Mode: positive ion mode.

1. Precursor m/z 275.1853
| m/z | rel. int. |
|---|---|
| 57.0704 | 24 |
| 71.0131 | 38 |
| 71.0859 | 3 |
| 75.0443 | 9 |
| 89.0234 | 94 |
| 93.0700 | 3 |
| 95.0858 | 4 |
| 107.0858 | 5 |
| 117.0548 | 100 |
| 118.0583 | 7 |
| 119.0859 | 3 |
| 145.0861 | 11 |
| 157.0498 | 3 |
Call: Fragment formulas: 117.0548 C5H9O3+, 89.0234 C3H5O3+. Ion C14H27O5+, likely [M+H]+ of C14H26O5; structure open. RT 335 s.

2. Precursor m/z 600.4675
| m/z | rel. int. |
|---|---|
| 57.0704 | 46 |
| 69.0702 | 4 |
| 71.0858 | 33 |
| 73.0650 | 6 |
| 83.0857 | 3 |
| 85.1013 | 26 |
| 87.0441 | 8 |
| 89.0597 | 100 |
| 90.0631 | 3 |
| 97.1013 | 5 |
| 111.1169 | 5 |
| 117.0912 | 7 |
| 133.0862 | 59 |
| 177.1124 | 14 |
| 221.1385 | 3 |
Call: Neutral formula C30H62O10 ([M+NH4]+); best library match Polidocanol, SMILES O(CCCCCCCCCCCC)CCOCCOCCOCCOCCOCCOCCOCCOCCO. Chain, branch and double-bond positions are not determined. RT 335 s.

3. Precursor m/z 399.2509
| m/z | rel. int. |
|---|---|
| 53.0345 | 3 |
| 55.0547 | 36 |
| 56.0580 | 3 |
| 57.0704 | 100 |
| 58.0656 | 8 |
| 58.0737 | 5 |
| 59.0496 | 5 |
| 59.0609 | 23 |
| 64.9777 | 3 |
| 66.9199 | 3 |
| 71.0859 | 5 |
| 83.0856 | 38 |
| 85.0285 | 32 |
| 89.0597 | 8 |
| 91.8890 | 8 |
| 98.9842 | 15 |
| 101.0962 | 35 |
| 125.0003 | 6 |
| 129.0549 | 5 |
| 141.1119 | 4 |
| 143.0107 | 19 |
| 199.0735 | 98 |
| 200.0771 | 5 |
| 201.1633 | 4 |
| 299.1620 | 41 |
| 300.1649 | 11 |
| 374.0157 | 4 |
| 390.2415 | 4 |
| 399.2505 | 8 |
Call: Fragments: 299.1620 C12H28O6P+, 199.0735 C6H16O5P+, 57.0704 C4H9+. Best structure, with high confidence: Tri(butoxyethyl)phosphate, CCCCOCCOP(=O)(OCCOCCCC)OCCOCCCC (C18H39O7P, [M+H]+). RT 337 s.
Structure candidates for C18H39O7P [M+H]+, most likely first: Tri(butoxyethyl)phosphate, CCCCOCCOP(=O)(OCCOCCCC)OCCOCCCC, p=0.94 | other, p=0.06

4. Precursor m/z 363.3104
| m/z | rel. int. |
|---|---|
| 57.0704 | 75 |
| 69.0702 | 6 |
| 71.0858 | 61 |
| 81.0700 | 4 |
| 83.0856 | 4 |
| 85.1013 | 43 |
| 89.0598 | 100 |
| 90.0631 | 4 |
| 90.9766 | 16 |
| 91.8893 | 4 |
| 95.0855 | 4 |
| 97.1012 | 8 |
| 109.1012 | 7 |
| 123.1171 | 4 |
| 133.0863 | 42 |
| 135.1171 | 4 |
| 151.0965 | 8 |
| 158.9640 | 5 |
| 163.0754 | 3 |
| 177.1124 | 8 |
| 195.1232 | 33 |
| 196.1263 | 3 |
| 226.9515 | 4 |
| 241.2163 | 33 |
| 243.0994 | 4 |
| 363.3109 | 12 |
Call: Main product ions: 71.0858 C5H11+, 57.0704 C4H9+. [M+H]+ of C20H42O5. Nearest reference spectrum 3,6,9,12-Tetraoxatetracosan-1-ol, CCCCCCCCCCCCOCCOCCOCCOCCO; the fit is partial, so an isomer is as likely. The spectrum does not place double bonds or branches. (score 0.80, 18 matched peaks). RT 345 s.

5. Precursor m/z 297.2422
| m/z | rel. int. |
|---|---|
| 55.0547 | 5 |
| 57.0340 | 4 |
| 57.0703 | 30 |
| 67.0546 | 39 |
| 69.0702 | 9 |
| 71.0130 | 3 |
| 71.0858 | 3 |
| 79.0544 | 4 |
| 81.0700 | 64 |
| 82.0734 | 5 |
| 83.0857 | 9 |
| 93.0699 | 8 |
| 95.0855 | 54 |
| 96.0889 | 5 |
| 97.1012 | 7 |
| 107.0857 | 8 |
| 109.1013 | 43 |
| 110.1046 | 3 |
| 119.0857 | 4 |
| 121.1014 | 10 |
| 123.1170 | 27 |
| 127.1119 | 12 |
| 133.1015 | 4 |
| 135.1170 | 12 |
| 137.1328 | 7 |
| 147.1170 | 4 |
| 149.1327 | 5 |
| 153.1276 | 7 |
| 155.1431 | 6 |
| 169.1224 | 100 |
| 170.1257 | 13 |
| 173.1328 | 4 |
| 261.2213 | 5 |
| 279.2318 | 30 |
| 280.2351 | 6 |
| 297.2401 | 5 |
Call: Fragment formulas: 169.1224 C10H17O2+, 109.1013 C8H13+, 95.0855 C7H11+, 81.0700 C6H9+, 67.0546 C5H7+, 57.0703 C4H9+. The ion is C18H33O3+. RT 349 s.

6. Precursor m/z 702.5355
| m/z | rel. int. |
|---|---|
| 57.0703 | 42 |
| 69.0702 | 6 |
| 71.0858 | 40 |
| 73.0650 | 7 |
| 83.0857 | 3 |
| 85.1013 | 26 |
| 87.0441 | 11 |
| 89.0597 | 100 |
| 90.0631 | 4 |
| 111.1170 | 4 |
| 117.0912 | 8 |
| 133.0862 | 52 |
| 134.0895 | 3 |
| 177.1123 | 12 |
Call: Assigned ions: 133.0862 C6H13O3+, 89.0597 C4H9O2+, 57.0703 C4H9+. Ion C35H76NO12+, likely [M+NH4]+ of C35H72O12; structure open. Likely class: Organooxygen compounds. RT 351 s.
Structure candidates for C35H72O12 [M+NH4]+, most likely first: CCCCCCCCCCCCCOCCOCCOCCOCCOCCOCCOCCOCCOCCOCCOCCO, p=0.30 | CC(C)CCCCCCCCCCOCCOCCOCCOCCOCCOCCOCCOCCOCCOCCOCCO, p=0.08 | other, p=0.62

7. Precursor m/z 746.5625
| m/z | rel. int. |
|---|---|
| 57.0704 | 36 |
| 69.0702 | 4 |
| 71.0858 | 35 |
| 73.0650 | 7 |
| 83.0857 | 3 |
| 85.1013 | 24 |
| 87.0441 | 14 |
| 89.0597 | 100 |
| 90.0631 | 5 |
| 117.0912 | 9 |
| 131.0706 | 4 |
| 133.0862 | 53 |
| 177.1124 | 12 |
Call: Fragments: 133.0862 C6H13O3+, 89.0597 C4H9O2+, 71.0858 C5H11+, 57.0704 C4H9+. Ion C37H80NO13+, likely [M+NH4]+ of C37H76O13; structure open. RT 356 s.
Structure candidates for C37H76O13 [M+NH4]+, most likely first: CCCCCCCCCCCCCOCCOCCOCCOCCOCCOCCOCCOCCOCCOCCOCCOCCO, p=0.30 | CC(C)CCCCCCCCCCOCCOCCOCCOCCOCCOCCOCCOCCOCCOCCOCCOCCO, p=0.06 | other, p=0.64

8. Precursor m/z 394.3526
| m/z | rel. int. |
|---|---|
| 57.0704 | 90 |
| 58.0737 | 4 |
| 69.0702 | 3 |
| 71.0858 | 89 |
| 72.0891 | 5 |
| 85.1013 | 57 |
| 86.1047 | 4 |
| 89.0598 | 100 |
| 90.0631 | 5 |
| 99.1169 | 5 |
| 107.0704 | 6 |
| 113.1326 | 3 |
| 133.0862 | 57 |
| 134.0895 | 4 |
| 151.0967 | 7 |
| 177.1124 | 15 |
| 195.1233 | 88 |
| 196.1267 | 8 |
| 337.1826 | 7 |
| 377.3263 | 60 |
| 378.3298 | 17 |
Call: Peaks explained: 377.3263 C21H45O5+, 195.1233 C8H19O5+, 151.0967 C6H15O4+, 85.1013 C6H13+, 71.0858 C5H11+, 57.0704 C4H9+. Ion C21H48NO5+, likely [M+NH4]+ of C21H44O5; structure open. Likely class: Organooxygen compounds. RT 358 s.
Structure candidates for C21H44O5 [M+NH4]+, most likely first: 2-[2-[2-(2-tridecoxyethoxy)ethoxy]ethoxy]ethanol, CCCCCCCCCCCCCOCCOCCOCCOCCO, p=0.30 | 2-[2-[2-[2-(11-methyldodecoxy)ethoxy]ethoxy]ethoxy]ethanol, CC(C)CCCCCCCCCCOCCOCCOCCOCCO, p=0.05 | other, p=0.65

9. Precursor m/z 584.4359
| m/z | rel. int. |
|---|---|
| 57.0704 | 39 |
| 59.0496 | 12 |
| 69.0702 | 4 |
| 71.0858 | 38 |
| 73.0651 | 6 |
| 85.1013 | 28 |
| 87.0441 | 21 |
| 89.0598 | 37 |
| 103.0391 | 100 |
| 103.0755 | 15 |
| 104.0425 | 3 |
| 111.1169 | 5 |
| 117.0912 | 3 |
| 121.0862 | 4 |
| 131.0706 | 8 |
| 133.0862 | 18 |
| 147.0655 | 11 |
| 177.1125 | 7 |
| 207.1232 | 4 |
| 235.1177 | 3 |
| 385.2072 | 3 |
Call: Fragment formulas: 103.0391 C4H7O3+, 71.0858 C5H11+, 57.0704 C4H9+. Ion C29H62NO10+, likely [M+NH4]+ of C29H58O10; structure open. Likely class: Carboxylic acids and derivatives. RT 358 s.
Structure candidates for C29H58O10 [M+NH4]+, most likely first: CCCCCCCCCCCCCOCCOCCOCCOCCOCCOCCOCCOCC(=O)O, p=0.50 | other, p=0.50

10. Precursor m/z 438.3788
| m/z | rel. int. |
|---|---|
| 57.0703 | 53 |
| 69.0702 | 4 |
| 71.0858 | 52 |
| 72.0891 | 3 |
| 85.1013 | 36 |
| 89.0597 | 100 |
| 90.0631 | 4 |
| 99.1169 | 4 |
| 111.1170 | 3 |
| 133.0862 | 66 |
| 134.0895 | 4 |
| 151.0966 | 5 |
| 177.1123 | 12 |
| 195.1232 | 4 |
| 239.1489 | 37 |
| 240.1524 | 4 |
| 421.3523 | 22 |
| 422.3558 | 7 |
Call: Assigned ions: 421.3523 C23H49O6+, 239.1489 C10H23O6+, 151.0966 C6H15O4+, 85.1013 C6H13+, 71.0858 C5H11+, 57.0703 C4H9+. Ion C23H52NO6+, likely [M+NH4]+ of C23H48O6; structure open. Likely class: Organooxygen compounds. RT 360 s.
Structure candidates for C23H48O6 [M+NH4]+, most likely first: 2-[2-[2-[2-(2-tridecoxyethoxy)ethoxy]ethoxy]ethoxy]ethanol, CCCCCCCCCCCCCOCCOCCOCCOCCOCCO, p=0.30 | other, p=0.70

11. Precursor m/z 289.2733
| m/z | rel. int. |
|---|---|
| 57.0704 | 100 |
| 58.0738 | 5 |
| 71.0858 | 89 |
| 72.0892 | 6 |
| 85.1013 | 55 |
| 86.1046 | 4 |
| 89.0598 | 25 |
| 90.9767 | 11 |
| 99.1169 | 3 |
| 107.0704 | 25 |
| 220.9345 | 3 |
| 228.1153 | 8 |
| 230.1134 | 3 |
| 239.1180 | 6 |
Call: Main product ions: 85.1013 C6H13+, 71.0858 C5H11+, 57.0704 C4H9+. Ion C17H37O3+, likely [M+H]+ of C17H36O3; structure open. Likely class: Organooxygen compounds. RT 365 s.
Structure candidates for C17H36O3 [M+H]+, most likely first: 2-(2-tridecoxyethoxy)ethanol, CCCCCCCCCCCCCOCCOCCO, p=0.27 | other, p=0.73

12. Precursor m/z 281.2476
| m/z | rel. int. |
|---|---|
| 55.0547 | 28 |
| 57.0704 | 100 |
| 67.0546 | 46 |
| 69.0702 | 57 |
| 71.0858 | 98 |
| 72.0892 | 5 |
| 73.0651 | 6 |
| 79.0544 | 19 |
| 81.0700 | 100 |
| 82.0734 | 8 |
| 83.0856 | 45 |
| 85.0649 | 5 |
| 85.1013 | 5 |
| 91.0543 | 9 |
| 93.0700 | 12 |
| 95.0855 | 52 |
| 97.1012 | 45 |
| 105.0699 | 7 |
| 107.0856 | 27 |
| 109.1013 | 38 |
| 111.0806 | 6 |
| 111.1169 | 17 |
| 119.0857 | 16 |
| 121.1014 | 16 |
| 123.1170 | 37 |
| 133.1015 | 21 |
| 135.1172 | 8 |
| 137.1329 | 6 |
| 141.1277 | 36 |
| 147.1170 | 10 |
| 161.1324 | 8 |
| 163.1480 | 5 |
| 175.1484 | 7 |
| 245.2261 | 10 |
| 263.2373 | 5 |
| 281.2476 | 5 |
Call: The ion is C18H33O2+. Likely class: Fatty Acyls. RT 366 s.

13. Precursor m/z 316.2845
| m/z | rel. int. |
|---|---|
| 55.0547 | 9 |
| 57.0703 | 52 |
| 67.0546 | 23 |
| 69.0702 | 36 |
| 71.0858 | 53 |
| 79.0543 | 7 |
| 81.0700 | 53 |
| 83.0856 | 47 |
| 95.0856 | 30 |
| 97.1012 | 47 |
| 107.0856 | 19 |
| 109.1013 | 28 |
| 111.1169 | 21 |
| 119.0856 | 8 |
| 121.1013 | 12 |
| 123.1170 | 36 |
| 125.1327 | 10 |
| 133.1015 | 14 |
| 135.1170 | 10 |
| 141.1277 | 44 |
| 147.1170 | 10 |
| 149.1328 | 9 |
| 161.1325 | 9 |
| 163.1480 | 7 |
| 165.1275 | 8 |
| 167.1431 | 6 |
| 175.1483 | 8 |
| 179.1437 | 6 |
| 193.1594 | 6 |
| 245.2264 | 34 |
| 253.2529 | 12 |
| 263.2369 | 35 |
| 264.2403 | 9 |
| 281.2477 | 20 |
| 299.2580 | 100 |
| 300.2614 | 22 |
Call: Fragments: 299.2580 C18H35O3+, 81.0700 C6H9+, 71.0858 C5H11+, 57.0703 C4H9+. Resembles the [M+NH4]+ spectrum of Neodihydroprotolichesterinic acid (CC1C(=O)OC(CCCCCCCCCC(C)(C)C)C1C(=O)O, m/z 344.2795); the precursor differs by -CO. So [M+NH4]+ of C18H34O3. The link is tentative. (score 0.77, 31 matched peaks). RT 367 s.

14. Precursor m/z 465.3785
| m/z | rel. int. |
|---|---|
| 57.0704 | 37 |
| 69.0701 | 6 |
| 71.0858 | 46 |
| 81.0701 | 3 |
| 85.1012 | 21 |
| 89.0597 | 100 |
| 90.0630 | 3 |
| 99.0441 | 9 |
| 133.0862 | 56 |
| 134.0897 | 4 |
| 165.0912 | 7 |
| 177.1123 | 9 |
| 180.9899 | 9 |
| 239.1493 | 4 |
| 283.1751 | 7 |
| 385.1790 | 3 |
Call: Fragment formulas: 71.0858 C5H11+, 57.0704 C4H9+. Ion C25H53O7+, likely [M+H]+ of C25H52O7; structure open. RT 368 s.
Structure candidates for C25H52O7 [M+H]+, most likely first: CCCCCCCCCCCCCOCCOCCOCCOCCOCCOCCO, p=0.30 | CC(C)CCCCCCCCCCOCCOCCOCCOCCOCCOCCO, p=0.12 | other, p=0.58

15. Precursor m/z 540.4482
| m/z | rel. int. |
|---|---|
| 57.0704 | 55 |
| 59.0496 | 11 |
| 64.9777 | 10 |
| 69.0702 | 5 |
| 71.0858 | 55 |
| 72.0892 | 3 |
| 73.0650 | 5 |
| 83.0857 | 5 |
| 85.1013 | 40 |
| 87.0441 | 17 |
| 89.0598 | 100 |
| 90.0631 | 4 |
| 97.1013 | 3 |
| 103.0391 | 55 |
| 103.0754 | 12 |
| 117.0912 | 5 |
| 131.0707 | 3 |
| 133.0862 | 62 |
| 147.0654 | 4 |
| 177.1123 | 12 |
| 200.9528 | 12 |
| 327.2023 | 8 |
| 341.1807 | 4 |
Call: Fragments: 103.0754 C5H11O2+, 103.0391 C4H7O3+, 87.0441 C4H7O2+, 85.1013 C6H13+, 71.0858 C5H11+, 57.0704 C4H9+. Ion C28H62NO8+, likely [M+NH4]+ of C28H58O8; structure open. Likely class: Organooxygen compounds. RT 369 s.
Structure candidates for C28H58O8 [M+NH4]+, most likely first: CCCCCCCCCCCCCCOCCOCCOCCOCCOCCOCCOCCO, p=0.48 | other, p=0.52

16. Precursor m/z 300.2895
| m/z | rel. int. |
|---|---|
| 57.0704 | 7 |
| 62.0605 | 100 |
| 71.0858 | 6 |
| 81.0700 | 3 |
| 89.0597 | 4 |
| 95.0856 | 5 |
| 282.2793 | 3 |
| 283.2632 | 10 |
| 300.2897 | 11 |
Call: Peaks explained: 283.2632 C18H35O2+, 282.2793 C18H36NO+, 95.0856 C7H11+, 71.0858 C5H11+, 62.0605 C2H8NO+, 57.0704 C4H9+. [M+H]+, C18H37NO2, C(CCCCCCCCC)CCCCCC(=O)NCCO, Palmitoylethanolamide [level 2] Chain isomers are possible. (Carboximidic acids and derivatives). RT 371 s.

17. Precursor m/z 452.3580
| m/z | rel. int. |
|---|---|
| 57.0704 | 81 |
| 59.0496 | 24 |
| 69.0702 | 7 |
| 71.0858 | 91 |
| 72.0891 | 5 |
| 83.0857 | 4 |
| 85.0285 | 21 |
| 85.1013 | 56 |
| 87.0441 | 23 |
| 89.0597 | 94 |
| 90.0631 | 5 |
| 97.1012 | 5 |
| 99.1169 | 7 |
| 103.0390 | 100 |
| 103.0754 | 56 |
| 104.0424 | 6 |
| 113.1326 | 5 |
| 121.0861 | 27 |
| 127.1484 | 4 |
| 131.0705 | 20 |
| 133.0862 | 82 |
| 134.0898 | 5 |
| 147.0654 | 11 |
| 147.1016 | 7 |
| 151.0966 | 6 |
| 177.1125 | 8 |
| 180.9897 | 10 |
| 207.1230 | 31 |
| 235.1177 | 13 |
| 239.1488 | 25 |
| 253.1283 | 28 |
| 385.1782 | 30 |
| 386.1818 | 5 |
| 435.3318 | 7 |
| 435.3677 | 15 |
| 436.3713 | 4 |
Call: Fragments: 133.0862 C6H13O3+, 103.0390 C4H7O3+, 89.0597 C4H9O2+, 71.0858 C5H11+. Ion C23H50NO7+, likely [M+NH4]+ of C23H46O7; structure open. Likely class: Carboxylic acids and derivatives. RT 371 s.
Structure candidates for C23H46O7 [M+NH4]+, most likely first: CCCCCCCCCCCCCOCCOCCOCCOCCOCC(=O)O, p=0.30 | CCCCCCCCCCCCCOC(=O)COCCOCCOCCOCCO, p=0.18 | other, p=0.52

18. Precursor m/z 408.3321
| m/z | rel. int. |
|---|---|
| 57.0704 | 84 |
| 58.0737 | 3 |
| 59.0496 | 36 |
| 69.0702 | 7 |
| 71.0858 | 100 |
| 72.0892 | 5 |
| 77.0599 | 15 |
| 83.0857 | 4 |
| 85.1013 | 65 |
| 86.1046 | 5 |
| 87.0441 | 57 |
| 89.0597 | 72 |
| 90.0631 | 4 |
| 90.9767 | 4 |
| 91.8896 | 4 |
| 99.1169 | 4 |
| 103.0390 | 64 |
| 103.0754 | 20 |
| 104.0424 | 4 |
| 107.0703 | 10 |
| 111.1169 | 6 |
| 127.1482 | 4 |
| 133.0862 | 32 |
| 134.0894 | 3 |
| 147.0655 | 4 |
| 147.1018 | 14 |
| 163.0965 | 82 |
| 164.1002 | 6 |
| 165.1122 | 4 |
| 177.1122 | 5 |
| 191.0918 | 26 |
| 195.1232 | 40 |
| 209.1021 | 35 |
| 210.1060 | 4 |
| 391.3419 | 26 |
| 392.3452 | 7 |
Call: Fragments: 163.0965 C7H15O4+, 103.0390 C4H7O3+, 87.0441 C4H7O2+, 85.1013 C6H13+, 71.0858 C5H11+, 57.0704 C4H9+. Ion C21H46NO6+, likely [M+NH4]+ of C21H42O6; structure open. Likely class: Carboxylic acids and derivatives. RT 373 s.
Structure candidates for C21H42O6 [M+NH4]+, most likely first: 2-[2-[2-(2-tridecoxyethoxy)ethoxy]ethoxy]acetic acid, CCCCCCCCCCCCCOCCOCCOCCOCC(=O)O, p=0.30 | other, p=0.70

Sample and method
Species: Homo sapiens
Mass spectrometer: Q Exactive
Study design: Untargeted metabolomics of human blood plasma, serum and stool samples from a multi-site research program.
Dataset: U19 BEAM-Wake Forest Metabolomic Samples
Tags: Serum, Plasma, Fecal
Accession: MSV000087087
